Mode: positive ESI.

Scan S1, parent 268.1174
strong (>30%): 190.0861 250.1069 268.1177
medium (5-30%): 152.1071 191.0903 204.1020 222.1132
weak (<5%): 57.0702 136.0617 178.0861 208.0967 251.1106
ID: Likely formula C13H17NO5 ([M+H]+, ion C13H18NO5+). Class: Carboxylic acids and derivatives. Retention 62 s.
Peak formulas, by exact mass: 268.1177 C13H18NO5+ (precursor); 250.1069 C13H16NO4+ (H2O lost); 222.1132 C12H16NO3+ (CH2O2 lost); 204.1020 C12H14NO2+ (CH2O2 + H2O lost); 190.0861 C11H12NO2+ (C2H6O3 lost); 152.1071 C9H14NO+

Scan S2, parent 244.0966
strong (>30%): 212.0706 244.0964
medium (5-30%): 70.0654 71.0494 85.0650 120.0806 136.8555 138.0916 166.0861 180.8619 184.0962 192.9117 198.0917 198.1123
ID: Composition C14H14NO3+; not identified further. Retention 68 s.
Possible structures for C14H13NO3 [M+H]+ (probability): methyl 2-(4-hydroxyanilino)benzoate, COC(=O)c1ccccc1Nc1ccc(O)cc1 (0.10); not listed (0.90)
Peak formulas, by exact mass: 244.0964 C14H14NO3+ (precursor); 212.0706 C13H10NO2+ (CH4O lost); 198.0917 C13H12NO+ (CH2O2 lost); 120.0806 C8H10N+; 85.0650 C5H9O+; 71.0494 C4H7O+; 70.0654 C4H8N+

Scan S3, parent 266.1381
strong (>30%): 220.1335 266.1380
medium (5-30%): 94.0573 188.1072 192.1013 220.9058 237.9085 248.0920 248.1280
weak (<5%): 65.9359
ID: Composition C14H20NO4+; not identified further. Retention 76 s.
Peak formulas, by exact mass: 266.1380 C14H20NO4+ (precursor); 248.1280 C14H18NO3+ (H2O lost); 220.1335 C13H18NO2+ (CH2O2 lost); 192.1013 C11H14NO2+ (C3H6O2 lost); 188.1072 C12H14NO+ (C2H6O3 lost)

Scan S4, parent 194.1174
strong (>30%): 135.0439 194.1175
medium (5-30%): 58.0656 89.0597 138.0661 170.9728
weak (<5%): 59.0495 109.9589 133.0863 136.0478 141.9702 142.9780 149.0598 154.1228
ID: Composition C11H16NO2+; not identified further. Retention 77 s.
Possible structures for C11H16NO2 [M]+ (probability): (4-carboxyphenyl)methyl-trimethylazanium, C[N+](C)(C)Cc1ccc(C(=O)O)cc1 (0.15); C[N+](C)(C)CC(=O)c1ccc(O)cc1 (in silico) (0.07); not listed (0.78)
Peak formulas, by exact mass: 194.1175 C11H16NO2+ (precursor); 135.0439 C8H7O2+ (C3H9N lost); 58.0656 C3H8N+

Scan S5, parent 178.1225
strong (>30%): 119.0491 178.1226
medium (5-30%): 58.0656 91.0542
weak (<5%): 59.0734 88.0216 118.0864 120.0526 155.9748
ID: Composition C11H16NO+; not identified further. Class: Benzene and substituted derivatives. Retention 79 s.
Possible structures for C11H16NO [M]+ (probability): (3-formylphenyl)methyl-trimethylazanium, C[N+](C)(C)Cc1cccc(C=O)c1 (0.34); (2-formylphenyl)methyl-trimethylazanium, C[N+](C)(C)Cc1ccccc1C=O (0.27); trimethyl(phenacyl)azanium, C[N+](C)(C)CC(=O)c1ccccc1 (0.16); (4-formylphenyl)methyl-trimethylazanium, C[N+](C)(C)Cc1ccc(C=O)cc1 (0.04); not listed (0.19)
Peak formulas, by exact mass: 178.1226 C11H16NO+ (precursor); 119.0491 C8H7O+ (C3H9N lost); 91.0542 C7H7+ (C4H9NO lost); 58.0656 C3H8N+

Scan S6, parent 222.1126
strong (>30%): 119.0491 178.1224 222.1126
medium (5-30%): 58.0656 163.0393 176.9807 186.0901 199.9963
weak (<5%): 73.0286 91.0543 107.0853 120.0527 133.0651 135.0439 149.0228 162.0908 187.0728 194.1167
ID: Composition C12H16NO3+; not identified further. Retention 84 s.
Possible structures for C12H16NO3 [M]+ (probability): C[N+](C)(C)CC(=O)c1ccc(C(=O)O)cc1 (in silico) (0.10); C[N+](C)(C)C(C(=O)O)C(=O)c1ccccc1 (in silico) (0.10); not listed (0.80)
Peak formulas, by exact mass: 222.1126 C12H16NO3+ (precursor); 194.1167 C11H16NO2+ (CO lost); 178.1224 C11H16NO+ (CO2 lost); 163.0393 C9H7O3+ (C3H9N lost); 162.0908 C10H12NO+ (C2H4O2 lost); 149.0228 C8H5O3+ (C4H11N lost); 135.0439 C8H7O2+ (C4H9NO lost); 133.0651 C9H9O+ (C3H7NO2 lost); 119.0491 C8H7O+; 107.0853 C8H11+; 91.0543 C7H7+; 73.0286 C3H5O2+; 58.0656 C3H8N+

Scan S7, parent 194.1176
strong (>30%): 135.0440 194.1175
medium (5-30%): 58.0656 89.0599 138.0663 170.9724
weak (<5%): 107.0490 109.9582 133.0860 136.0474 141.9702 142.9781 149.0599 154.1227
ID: Composition C11H16NO2+; not identified further. Retention 93 s.
Possible structures for C11H16NO2 [M]+ (probability): (4-carboxyphenyl)methyl-trimethylazanium, C[N+](C)(C)Cc1ccc(C(=O)O)cc1 (0.15); C[N+](C)(C)CC(=O)c1ccc(O)cc1 (in silico) (0.07); not listed (0.78)
Peak formulas, by exact mass: 194.1175 C11H16NO2+ (precursor); 149.0599 C9H9O2+ (C2H7N lost); 135.0440 C8H7O2+ (C3H9N lost); 107.0490 C7H7O+ (C4H9NO lost); 58.0656 C3H8N+

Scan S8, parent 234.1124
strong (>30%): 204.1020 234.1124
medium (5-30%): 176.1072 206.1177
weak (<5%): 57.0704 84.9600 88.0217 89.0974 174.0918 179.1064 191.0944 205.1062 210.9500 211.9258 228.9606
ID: Composition C13H16NO3+; not identified further. Retention 93 s.
Peak formulas, by exact mass: 234.1124 C13H16NO3+ (precursor); 206.1177 C12H16NO2+ (CO lost); 204.1020 C12H14NO2+ (CH2O lost); 179.1064 C11H15O2+ (C2HNO lost); 176.1072 C11H14NO+ (C2H2O2 lost)

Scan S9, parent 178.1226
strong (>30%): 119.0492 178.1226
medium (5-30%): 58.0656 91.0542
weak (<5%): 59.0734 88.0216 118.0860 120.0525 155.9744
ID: Composition C11H16NO+; not identified further. Class: Benzene and substituted derivatives. Retention 94 s.
Possible structures for C11H16NO [M]+ (probability): (3-formylphenyl)methyl-trimethylazanium, C[N+](C)(C)Cc1cccc(C=O)c1 (0.34); (2-formylphenyl)methyl-trimethylazanium, C[N+](C)(C)Cc1ccccc1C=O (0.27); trimethyl(phenacyl)azanium, C[N+](C)(C)CC(=O)c1ccccc1 (0.16); (4-formylphenyl)methyl-trimethylazanium, C[N+](C)(C)Cc1ccc(C=O)cc1 (0.04); not listed (0.19)
Peak formulas, by exact mass: 178.1226 C11H16NO+ (precursor); 119.0492 C8H7O+ (C3H9N lost); 91.0542 C7H7+ (C4H9NO lost); 58.0656 C3H8N+

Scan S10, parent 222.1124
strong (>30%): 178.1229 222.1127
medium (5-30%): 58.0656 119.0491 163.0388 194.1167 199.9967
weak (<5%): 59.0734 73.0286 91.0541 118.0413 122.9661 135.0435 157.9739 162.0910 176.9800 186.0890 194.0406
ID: Composition C12H16NO3+; not identified further. Retention 100 s.
Possible structures for C12H16NO3 [M]+ (probability): C[N+](C)(C)CC(=O)c1ccc(C(=O)O)cc1 (in silico) (0.10); C[N+](C)(C)C(C(=O)O)C(=O)c1ccccc1 (in silico) (0.10); not listed (0.80)
Peak formulas, by exact mass: 222.1127 C12H16NO3+ (precursor); 194.1167 C11H16NO2+ (CO lost); 178.1229 C11H16NO+ (CO2 lost); 163.0388 C9H7O3+ (C3H9N lost); 162.0910 C10H12NO+ (C2H4O2 lost); 135.0435 C8H7O2+ (C4H9NO lost); 119.0491 C8H7O+; 91.0541 C7H7+; 73.0286 C3H5O2+; 58.0656 C3H8N+

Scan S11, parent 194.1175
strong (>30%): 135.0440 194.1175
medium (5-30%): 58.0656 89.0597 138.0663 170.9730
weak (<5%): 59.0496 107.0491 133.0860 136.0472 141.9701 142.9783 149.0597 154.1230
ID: Composition C11H16NO2+; not identified further. Retention 108 s.
Possible structures for C11H16NO2 [M]+ (probability): (4-carboxyphenyl)methyl-trimethylazanium, C[N+](C)(C)Cc1ccc(C(=O)O)cc1 (0.15); C[N+](C)(C)CC(=O)c1ccc(O)cc1 (in silico) (0.07); not listed (0.78)
Peak formulas, by exact mass: 194.1175 C11H16NO2+ (precursor); 149.0597 C9H9O2+ (C2H7N lost); 135.0440 C8H7O2+ (C3H9N lost); 107.0491 C7H7O+ (C4H9NO lost); 58.0656 C3H8N+

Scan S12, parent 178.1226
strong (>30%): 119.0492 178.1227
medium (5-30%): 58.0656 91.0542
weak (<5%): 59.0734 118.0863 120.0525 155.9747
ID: Composition C11H16NO+; not identified further. Class: Benzene and substituted derivatives. Retention 110 s.
Possible structures for C11H16NO [M]+ (probability): (3-formylphenyl)methyl-trimethylazanium, C[N+](C)(C)Cc1cccc(C=O)c1 (0.34); (2-formylphenyl)methyl-trimethylazanium, C[N+](C)(C)Cc1ccccc1C=O (0.27); trimethyl(phenacyl)azanium, C[N+](C)(C)CC(=O)c1ccccc1 (0.16); (4-formylphenyl)methyl-trimethylazanium, C[N+](C)(C)Cc1ccc(C=O)cc1 (0.04); not listed (0.19)
Peak formulas, by exact mass: 178.1227 C11H16NO+ (precursor); 119.0492 C8H7O+ (C3H9N lost); 91.0542 C7H7+ (C4H9NO lost); 58.0656 C3H8N+

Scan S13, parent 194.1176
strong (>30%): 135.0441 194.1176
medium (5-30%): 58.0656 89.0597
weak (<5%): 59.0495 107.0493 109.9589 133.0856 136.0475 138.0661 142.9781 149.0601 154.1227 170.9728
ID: Composition C11H16NO2+; not identified further. Retention 123 s.
Possible structures for C11H16NO2 [M]+ (probability): (4-carboxyphenyl)methyl-trimethylazanium, C[N+](C)(C)Cc1ccc(C(=O)O)cc1 (0.15); C[N+](C)(C)CC(=O)c1ccc(O)cc1 (in silico) (0.07); not listed (0.78)
Peak formulas, by exact mass: 194.1176 C11H16NO2+ (precursor); 149.0601 C9H9O2+ (C2H7N lost); 135.0441 C8H7O2+ (C3H9N lost); 107.0493 C7H7O+ (C4H9NO lost); 59.0495 C3H7O+; 58.0656 C3H8N+

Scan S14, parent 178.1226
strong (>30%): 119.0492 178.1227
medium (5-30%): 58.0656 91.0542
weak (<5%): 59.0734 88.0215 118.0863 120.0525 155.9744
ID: Composition C11H16NO+; not identified further. Class: Benzene and substituted derivatives. Retention 131 s.
Possible structures for C11H16NO [M]+ (probability): (3-formylphenyl)methyl-trimethylazanium, C[N+](C)(C)Cc1cccc(C=O)c1 (0.18); (2-formylphenyl)methyl-trimethylazanium, C[N+](C)(C)Cc1ccccc1C=O (0.18); trimethyl(phenacyl)azanium, C[N+](C)(C)CC(=O)c1ccccc1 (0.16); (4-formylphenyl)methyl-trimethylazanium, C[N+](C)(C)Cc1ccc(C=O)cc1 (0.04); not listed (0.44)
Peak formulas, by exact mass: 178.1227 C11H16NO+ (precursor); 119.0492 C8H7O+ (C3H9N lost); 91.0542 C7H7+ (C4H9NO lost); 58.0656 C3H8N+

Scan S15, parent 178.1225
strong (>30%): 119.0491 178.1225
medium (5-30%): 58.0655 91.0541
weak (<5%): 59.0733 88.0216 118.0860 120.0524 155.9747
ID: Composition C11H16NO+; not identified further. Class: Benzene and substituted derivatives. Retention 162 s.
Possible structures for C11H16NO [M]+ (probability): (3-formylphenyl)methyl-trimethylazanium, C[N+](C)(C)Cc1cccc(C=O)c1 (0.34); (2-formylphenyl)methyl-trimethylazanium, C[N+](C)(C)Cc1ccccc1C=O (0.27); trimethyl(phenacyl)azanium, C[N+](C)(C)CC(=O)c1ccccc1 (0.16); (4-formylphenyl)methyl-trimethylazanium, C[N+](C)(C)Cc1ccc(C=O)cc1 (0.04); not listed (0.19)
Peak formulas, by exact mass: 178.1225 C11H16NO+ (precursor); 119.0491 C8H7O+ (C3H9N lost); 91.0541 C7H7+ (C4H9NO lost); 58.0655 C3H8N+

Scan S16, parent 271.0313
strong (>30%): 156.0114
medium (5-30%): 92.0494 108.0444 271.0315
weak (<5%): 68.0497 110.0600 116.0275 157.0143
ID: [M+H]+ of sulfamethizole (C9H10N4O2S2); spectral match. Cc1nnc(NS(=O)(=O)c2ccc(N)cc2)s1. Compound class: Benzene and substituted derivatives. Retention 166 s.
Peak formulas, by exact mass: 271.0315 C9H11N4O2S2+ (precursor); 156.0114 C6H6NO2S+ (*S(=O)(=O)c1ccc(N)cc1); 116.0275 C3H6N3S+; 110.0600 C6H8NO+; 108.0444 C6H6NO+; 92.0494 C6H6N+ (*c1ccc(N)cc1)

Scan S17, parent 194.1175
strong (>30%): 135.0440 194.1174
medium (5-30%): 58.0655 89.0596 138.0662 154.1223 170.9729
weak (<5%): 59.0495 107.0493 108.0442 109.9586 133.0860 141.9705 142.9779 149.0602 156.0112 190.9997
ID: Composition C11H16NO2+; not identified further. Retention 170 s.
Possible structures (probability): (4-carboxyphenyl)methyl-trimethylazanium, C[N+](C)(C)Cc1ccc(C(=O)O)cc1 as [M]+ (0.25); (3-carboxyphenyl)methyl-trimethylazanium, C[N+](C)(C)Cc1cccc(C(=O)O)c1 as [M]+ (0.19); 1,3-Benzodioxolylbutanamine, CCC(N)Cc1ccc2c(c1)OCO2 as [M+H]+ (0.06); not listed (0.50)
Peak formulas, by exact mass: 194.1174 C11H16NO2+ (precursor); 149.0602 C9H9O2+ (C2H7N lost); 135.0440 C8H7O2+ (C3H9N lost); 107.0493 C7H7O+ (C4H9NO lost); 59.0495 C3H7O+; 58.0655 C3H8N+

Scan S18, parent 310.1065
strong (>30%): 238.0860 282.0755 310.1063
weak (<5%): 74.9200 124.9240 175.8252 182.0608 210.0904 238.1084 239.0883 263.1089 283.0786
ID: Ion formula probably C18H16NO4+. Retention 173 s.
Peak formulas, by exact mass: 310.1063 C18H16NO4+ (precursor); 282.0755 C16H12NO4+ (C2H4 lost); 238.0860 C15H12NO2+ (C3H4O2 lost)

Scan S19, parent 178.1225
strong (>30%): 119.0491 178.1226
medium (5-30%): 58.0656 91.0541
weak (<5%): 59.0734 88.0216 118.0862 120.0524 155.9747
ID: Composition C11H16NO+; not identified further. Class: Benzene and substituted derivatives. Retention 177 s.
Possible structures for C11H16NO [M]+ (probability): (3-formylphenyl)methyl-trimethylazanium, C[N+](C)(C)Cc1cccc(C=O)c1 (0.34); (2-formylphenyl)methyl-trimethylazanium, C[N+](C)(C)Cc1ccccc1C=O (0.27); trimethyl(phenacyl)azanium, C[N+](C)(C)CC(=O)c1ccccc1 (0.16); (4-formylphenyl)methyl-trimethylazanium, C[N+](C)(C)Cc1ccc(C=O)cc1 (0.04); not listed (0.19)
Peak formulas, by exact mass: 178.1226 C11H16NO+ (precursor); 119.0491 C8H7O+ (C3H9N lost); 91.0541 C7H7+ (C4H9NO lost); 58.0656 C3H8N+

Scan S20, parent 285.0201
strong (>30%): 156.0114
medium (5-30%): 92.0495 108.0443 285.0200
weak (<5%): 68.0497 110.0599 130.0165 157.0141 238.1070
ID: Level 2: Sulfachloropyridazine | C10H9ClN4O2S | [M+H]+ | Nc1ccc(S(=O)(=O)Nc2ccc(Cl)nn2)cc1 Could also be Sulfaclozine (Nc1ccc(S(=O)(=O)Nc2cncc(Cl)n2)cc1). Compound class: Benzenoids / Benzene and substituted derivatives. Retention 185 s.
Peak formulas, by exact mass: 285.0200 C10H10ClN4O2S+ (precursor); 156.0114 C6H6NO2S+; 130.0165 C4H5ClN3+; 110.0599 C6H8NO+; 108.0443 C6H6NO+; 92.0495 C6H6N+

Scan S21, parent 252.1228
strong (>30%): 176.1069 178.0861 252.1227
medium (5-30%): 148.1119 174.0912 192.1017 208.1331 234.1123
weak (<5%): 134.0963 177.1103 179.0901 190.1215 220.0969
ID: Likely formula C13H17NO4 ([M+H]+, ion C13H18NO4+). Retention 186 s.
Possible structures for C13H17NO4 [M+H]+ (probability): C=CC1=CC(C(C)(C)C(=O)O)C=CN1C(=O)OC (0.05); COC(=O)c1c(C=C(C)C(=O)O)c(C)n(C)c1C (0.05); not listed (0.90)
Peak formulas, by exact mass: 252.1227 C13H18NO4+ (precursor); 234.1123 C13H16NO3+ (H2O lost); 220.0969 C12H14NO3+ (CH4O lost); 208.1331 C12H18NO2+ (CO2 lost); 192.1017 C11H14NO2+ (C2H4O2 lost); 178.0861 C10H12NO2+ (C3H6O2 lost); 176.1069 C11H14NO+ (C2H4O3 lost); 174.0912 C11H12NO+ (C2H6O3 lost); 148.1119 C10H14N+; 134.0963 C9H12N+

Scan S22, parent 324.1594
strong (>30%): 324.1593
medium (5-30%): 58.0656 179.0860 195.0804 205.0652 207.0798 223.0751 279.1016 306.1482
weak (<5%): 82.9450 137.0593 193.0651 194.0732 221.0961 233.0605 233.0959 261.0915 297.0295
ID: Likely formula C20H21NO3 ([M+H]+, ion C20H22NO3+). Retention 190 s.
Peak formulas, by exact mass: 324.1593 C20H22NO3+ (precursor); 306.1482 C20H20NO2+ (H2O lost); 279.1016 C18H15O3+ (C2H7N lost); 261.0915 C18H13O2+ (C2H9NO lost); 233.0959 C17H13O+ (C3H9NO2 lost); 223.0751 C15H11O2+; 221.0961 C16H13O+; 207.0798 C15H11O+; 205.0652 C15H9O+; 195.0804 C14H11O+; 194.0732 C14H10O+•; 193.0651 C14H9O+; 179.0860 C14H11+; 137.0593 C8H9O2+; 58.0656 C3H8N+

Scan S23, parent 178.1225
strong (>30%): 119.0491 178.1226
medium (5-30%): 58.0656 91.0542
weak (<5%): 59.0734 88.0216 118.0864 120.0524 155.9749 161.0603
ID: Composition C11H16NO+; not identified further. Class: Benzene and substituted derivatives. Retention 193 s.
Possible structures for C11H16NO [M]+ (probability): (3-formylphenyl)methyl-trimethylazanium, C[N+](C)(C)Cc1cccc(C=O)c1 (0.34); (2-formylphenyl)methyl-trimethylazanium, C[N+](C)(C)Cc1ccccc1C=O (0.27); trimethyl(phenacyl)azanium, C[N+](C)(C)CC(=O)c1ccccc1 (0.16); (4-formylphenyl)methyl-trimethylazanium, C[N+](C)(C)Cc1ccc(C=O)cc1 (0.04); not listed (0.19)
Peak formulas, by exact mass: 178.1226 C11H16NO+ (precursor); 119.0491 C8H7O+ (C3H9N lost); 91.0542 C7H7+ (C4H9NO lost); 58.0656 C3H8N+

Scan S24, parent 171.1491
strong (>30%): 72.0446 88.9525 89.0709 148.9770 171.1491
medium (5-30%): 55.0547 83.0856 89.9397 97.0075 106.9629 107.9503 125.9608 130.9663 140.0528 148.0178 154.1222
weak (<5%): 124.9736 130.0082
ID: Composition C9H19N2O+; not identified further. Retention 206 s.
Possible structures for C9H18N2O [M+H]+ (probability): 3-Cyclohexyl-1,1-dimethylurea, CN(C)C(=O)NC1CCCCC1 (0.37); not listed (0.63)
Peak formulas, by exact mass: 171.1491 C9H19N2O+ (precursor); 154.1222 C9H16NO+ (NH3 lost); 89.0709 C3H9N2O+ (C6H10 lost); 83.0856 C6H11+ (C3H8N2O lost); 72.0446 C3H6NO+ (C6H13N lost); 55.0547 C4H7+

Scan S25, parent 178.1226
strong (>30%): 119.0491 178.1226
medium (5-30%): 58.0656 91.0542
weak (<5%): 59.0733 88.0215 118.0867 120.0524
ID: Composition C11H16NO+; not identified further. Class: Benzene and substituted derivatives. Retention 208 s.
Possible structures for C11H16NO [M]+ (probability): (3-formylphenyl)methyl-trimethylazanium, C[N+](C)(C)Cc1cccc(C=O)c1 (0.34); (2-formylphenyl)methyl-trimethylazanium, C[N+](C)(C)Cc1ccccc1C=O (0.27); trimethyl(phenacyl)azanium, C[N+](C)(C)CC(=O)c1ccccc1 (0.16); (4-formylphenyl)methyl-trimethylazanium, C[N+](C)(C)Cc1ccc(C=O)cc1 (0.04); not listed (0.19)
Peak formulas, by exact mass: 178.1226 C11H16NO+ (precursor); 119.0491 C8H7O+ (C3H9N lost); 91.0542 C7H7+ (C4H9NO lost); 58.0656 C3H8N+

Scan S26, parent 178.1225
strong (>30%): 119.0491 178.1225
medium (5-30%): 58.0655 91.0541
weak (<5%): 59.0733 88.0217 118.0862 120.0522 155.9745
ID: Composition C11H16NO+; not identified further. Class: Benzene and substituted derivatives. Retention 224 s.
Possible structures for C11H16NO [M]+ (probability): (3-formylphenyl)methyl-trimethylazanium, C[N+](C)(C)Cc1cccc(C=O)c1 (0.34); (2-formylphenyl)methyl-trimethylazanium, C[N+](C)(C)Cc1ccccc1C=O (0.27); trimethyl(phenacyl)azanium, C[N+](C)(C)CC(=O)c1ccccc1 (0.16); (4-formylphenyl)methyl-trimethylazanium, C[N+](C)(C)Cc1ccc(C=O)cc1 (0.04); not listed (0.19)
Peak formulas, by exact mass: 178.1225 C11H16NO+ (precursor); 119.0491 C8H7O+ (C3H9N lost); 91.0541 C7H7+ (C4H9NO lost); 58.0655 C3H8N+

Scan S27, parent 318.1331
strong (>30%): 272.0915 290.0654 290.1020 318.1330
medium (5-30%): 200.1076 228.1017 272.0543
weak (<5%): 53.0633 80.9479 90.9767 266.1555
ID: Likely formula C17H19NO5 ([M+H]+, ion C17H20NO5+). Retention 231 s.
Peak formulas, by exact mass: 318.1330 C17H20NO5+ (precursor); 290.1020 C15H16NO5+ (C2H4 lost); 272.0915 C15H14NO4+ (C2H6O lost); 228.1017 C14H14NO2+ (C3H6O3 lost); 200.1076 C13H14NO+

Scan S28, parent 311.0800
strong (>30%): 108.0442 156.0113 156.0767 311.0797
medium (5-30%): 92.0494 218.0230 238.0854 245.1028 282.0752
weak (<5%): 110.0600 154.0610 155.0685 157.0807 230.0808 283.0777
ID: C12H14N4O4S, seen as [M+H]+. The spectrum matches Sulfadimethoxine, COc1cc(NS(=O)(=O)c2ccc(N)cc2)nc(OC)n1 (MSI level 2). Alternative with the same formula: Sulfadoxine (COc1ncnc(NS(=O)(=O)c2ccc(N)cc2)c1OC). (Benzenoids / Benzene and substituted derivatives). Retention 232 s.
Peak formulas, by exact mass: 311.0797 C12H15N4O4S+ (precursor); 245.1028 C12H13N4O2+ (H2O2S lost); 218.0230 C6H8N3O4S+ (C6H7N lost); 156.0767 C6H10N3O2+; 156.0113 C6H6NO2S+; 154.0610 C6H8N3O2+; 110.0600 C6H8NO+; 108.0442 C6H6NO+; 92.0494 C6H6N+

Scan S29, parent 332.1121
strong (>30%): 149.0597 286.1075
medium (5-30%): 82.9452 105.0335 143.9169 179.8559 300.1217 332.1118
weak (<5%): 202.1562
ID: Ion formula probably C17H18NO6+. Retention 232 s.
Peak formulas, by exact mass: 332.1118 C17H18NO6+ (precursor); 286.1075 C16H16NO4+ (CH2O2 lost); 149.0597 C9H9O2+; 105.0335 C7H5O+

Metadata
MS platform: Q Exactive
Sample metadata: run type: standard; material: standard mix; method: C18 RP UHPLC positive, Q Exactive
Data set: Neurogerm Core buffer-stored samples.
Tags: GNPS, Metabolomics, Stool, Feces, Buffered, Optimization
